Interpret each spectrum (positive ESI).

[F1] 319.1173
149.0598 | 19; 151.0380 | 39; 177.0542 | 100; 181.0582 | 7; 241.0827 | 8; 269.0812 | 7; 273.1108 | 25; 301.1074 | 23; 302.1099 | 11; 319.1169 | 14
Likely formula C17H18O6 ([M+H]+, ion C17H19O6+). Estimated probability 0.95. Retention 2.7 min.
Assigned peaks: m/z 319.1169 C17H19O6+ (precursor); m/z 301.1074 C17H17O5+; m/z 273.1108 C16H17O4+; m/z 269.0812 C16H13O4+; m/z 177.0542 C10H9O3+; m/z 151.0380 C8H7O3+; m/z 149.0598 C9H9O2+
Structure candidates for C17H18O6 [M+H]+, most likely first: COc1cc(C(=O)C(CO)c2ccc(O)c(OC)c2)ccc1O, p=0.41; Erone, COc1cc(C(=O)C(CO)Oc2ccccc2OC)ccc1O, p=0.18; COc1ccc(C(=O)C(O)Cc2ccc(O)c(OC)c2)c(O)c1, p=0.07; COc1ccc(O)c(C(=O)C(CO)c2ccc(OC)c(O)c2)c1, p=0.04; other, p=0.30

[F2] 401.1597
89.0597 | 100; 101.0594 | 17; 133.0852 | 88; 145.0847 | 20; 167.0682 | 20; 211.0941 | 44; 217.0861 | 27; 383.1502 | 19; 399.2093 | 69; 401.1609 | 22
The ion is C22H25O7+. Estimated probability 0.90. Retention 2.9 min.
Assigned peaks: m/z 401.1609 C22H25O7+ (precursor); m/z 217.0861 C13H13O3+; m/z 133.0852 C6H13O3+; m/z 101.0594 C5H9O2+; m/z 89.0597 C4H9O2+
Structure candidates for C22H26O8 [M+H-H2O]+, most likely first: syringaresinol, COc1cc(C2OCC3C(c4cc(OC)c(O)c(OC)c4)OCC23)cc(OC)c1O, p=0.13; other, p=0.87

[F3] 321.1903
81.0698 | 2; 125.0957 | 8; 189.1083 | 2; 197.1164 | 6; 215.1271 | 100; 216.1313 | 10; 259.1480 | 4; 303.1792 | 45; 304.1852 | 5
Likely formula C15H28O7 ([M+H]+, ion C15H29O7+). Estimated probability 0.98. Retention 3.3 min.
Assigned peaks: m/z 303.1792 C15H27O6+; m/z 215.1271 C11H19O4+; m/z 125.0957 C8H13O+
Structure candidates for C15H28O7 [M+H]+, most likely first: O=C(O)CCCCCCCC(=O)OCCOCCOCCO (in silico), p=0.20; O=C(CCCCCCCC(=O)OCCOCCO)OCCO (in silico), p=0.03; other, p=0.77

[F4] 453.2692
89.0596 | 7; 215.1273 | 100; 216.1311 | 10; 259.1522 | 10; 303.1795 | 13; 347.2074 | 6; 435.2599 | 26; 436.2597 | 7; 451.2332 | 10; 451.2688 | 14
Likely formula C21H40O10 ([M+H]+, ion C21H41O10+). Estimated probability 0.91. Retention 3.6 min.
Assigned peaks: m/z 435.2599 C21H39O9+; m/z 347.2074 C17H31O7+; m/z 303.1795 C15H27O6+; m/z 215.1273 C11H19O4+; m/z 89.0596 C4H9O2+
Structure candidates for C21H40O10 [M+H]+, most likely first: O=C(O)CCCCCCCC(=O)OCCOCCOCCOCCOCCOCCO (in silico), p=0.20; other, p=0.80

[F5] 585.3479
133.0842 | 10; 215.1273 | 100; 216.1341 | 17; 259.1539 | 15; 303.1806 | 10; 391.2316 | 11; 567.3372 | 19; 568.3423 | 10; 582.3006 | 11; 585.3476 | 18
Likely formula C27H52O13 ([M+H]+, ion C27H53O13+). Estimated probability 0.90. Retention 3.7 min.
Assigned peaks: m/z 585.3476 C27H53O13+ (precursor); m/z 567.3372 C27H51O12+; m/z 391.2316 C19H35O8+; m/z 303.1806 C15H27O6+; m/z 259.1539 C13H23O5+; m/z 215.1273 C11H19O4+
Structure candidates for C27H52O13 [M+H]+, most likely first: O=C(O)CCCCCCCC(=O)OCCOCCOCCOCCOCCOCCOCCOCCOCCO (in silico), p=0.17; O=C(CCCCCCCC(=O)OCCOCCOCCOCCOCCO)OCCOCCOCCOCCO (in silico), p=0.04; other, p=0.79

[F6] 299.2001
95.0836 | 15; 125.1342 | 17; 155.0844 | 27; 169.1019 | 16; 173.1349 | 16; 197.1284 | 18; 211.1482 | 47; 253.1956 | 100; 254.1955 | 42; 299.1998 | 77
The ion is C20H27O2+. Estimated probability 0.99. Retention 5.3 min.
Assigned peaks: m/z 299.1998 C20H27O2+ (precursor); m/z 253.1956 C19H25+; m/z 211.1482 C16H19+; m/z 169.1019 C13H13+; m/z 155.0844 C12H11+
Structure candidates, most likely first: CC(C)c1ccc2c(c1)C(O)CC1C(C)(C(=O)O)CCCC21C as [M+H-H2O]+, p=0.14; CC(C)c1ccc2c(c1)CC1OC(=O)C3(C)CCCC2(C)C13 as [M+H]+, p=0.03; other, p=0.83

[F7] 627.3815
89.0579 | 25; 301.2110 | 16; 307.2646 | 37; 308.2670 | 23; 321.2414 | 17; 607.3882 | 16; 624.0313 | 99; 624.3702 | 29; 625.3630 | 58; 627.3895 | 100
Unknown. Retention 5.7 min.

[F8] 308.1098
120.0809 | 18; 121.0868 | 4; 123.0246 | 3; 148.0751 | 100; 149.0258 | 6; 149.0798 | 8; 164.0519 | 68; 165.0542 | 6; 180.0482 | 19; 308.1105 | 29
Likely formula C19H17NOS ([M+H]+, ion C19H18NOS+). Estimated probability 0.97. Retention 6.2 min.
Assigned peaks: m/z 308.1105 C19H18NOS+ (precursor); m/z 180.0482 C9H10NOS+; m/z 164.0519 C9H10NS+; m/z 148.0751 C9H10NO+; m/z 120.0809 C8H10N+
Structure candidates for C19H17NOS [M+H]+, most likely first: Tolnaftate, Cc1cccc(N(C)C(=S)Oc2ccc3ccccc3c2)c1, p=0.34; Cc1ccccc1N(C)C(=S)Oc1ccc2ccccc2c1 (in silico), p=0.03; other, p=0.63

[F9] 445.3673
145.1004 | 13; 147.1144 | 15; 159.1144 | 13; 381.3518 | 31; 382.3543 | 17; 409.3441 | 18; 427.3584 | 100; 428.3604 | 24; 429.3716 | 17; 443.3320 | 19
The ion is C29H49O3+. Estimated probability 0.98. Retention 8.1 min.
Assigned peaks: m/z 427.3584 C29H47O2+; m/z 409.3441 C29H45O+; m/z 381.3518 C28H45+; m/z 145.1004 C11H13+
Structure candidates for C29H48O3 [M+H]+, most likely first: 23-methylergosta-7, 22-diene-3beta, 5alpha, 6beta-triol, CC(=CC(C)C1CCC2C3=CC(O)C4(O)CC(O)CCC4(C)C3CCC21C)C(C)C(C)C, p=0.10; 24-ethylcholesta-7,22E-diene-3beta,5alpha,6beta-triol, CCC(C=CC(C)C1CCC2C3=CC(O)C4(O)CC(O)CCC4(C)C3CCC21C)C(C)C, p=0.07; globosterol, CC(C)C(C)CC=CC(C)C1CCC2C3=CC(O)C4(O)CC(O)CCC4(C)C3CCC21C, p=0.05; other, p=0.78
